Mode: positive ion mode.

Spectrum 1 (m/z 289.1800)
large: [289.181 [C18H25O3+ (precursor)],271.170 [C18H23O2+],256.963,243.175 [C17H23O+],270.979,159.117 [C12H15+],185.133 [C14H17+],225.163 [C17H21+]]
small: [187.112 [C13H15O+],229.124]
Ion formula C18H25O3+; adduct and structure open. Confidence 1.00. Retention 522 s.

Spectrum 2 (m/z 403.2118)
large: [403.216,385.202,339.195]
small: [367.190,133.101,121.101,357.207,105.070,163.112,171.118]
Unknown. Retention 530 s.

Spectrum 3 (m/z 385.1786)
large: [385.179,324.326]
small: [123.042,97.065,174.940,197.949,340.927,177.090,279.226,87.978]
No annotation. Retention 743 s.

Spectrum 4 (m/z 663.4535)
large: [495.267 [C30H40O4P+],439.203 [C26H32O4P+],551.329 [C34H48O4P+],383.141 [C22H24O4P+],607.393 [C38H56O4P+],327.079]
small: [663.453 [C42H64O4P+ (precursor)],551.414]
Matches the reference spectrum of Tris(2,4-di-tert-butylphenyl)phosphate. Formula C42H63O4P, ion [M+H]+, structure CC(C)(C)c1ccc(OP(=O)(Oc2ccc(C(C)(C)C)cc2C(C)(C)C)Oc2ccc(C(C)(C)C)cc2C(C)(C)C)c(C(C)(C)C)c1. (Organic acids and derivatives > Organic phosphoric acids and derivatives). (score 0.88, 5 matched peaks). Retention 779 s.

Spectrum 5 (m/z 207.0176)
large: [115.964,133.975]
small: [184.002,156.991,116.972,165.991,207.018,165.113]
No annotation. Retention 788 s.

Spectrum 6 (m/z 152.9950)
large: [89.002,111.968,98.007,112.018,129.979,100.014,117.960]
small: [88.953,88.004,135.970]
Unassigned. Retention 791 s.

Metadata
Source given for the study: environmental samples
Instrument: Q Exactive
Sample: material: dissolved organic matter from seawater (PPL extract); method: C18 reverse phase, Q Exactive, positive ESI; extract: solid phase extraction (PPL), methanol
Study: Lab ETNP 2017 and 2018
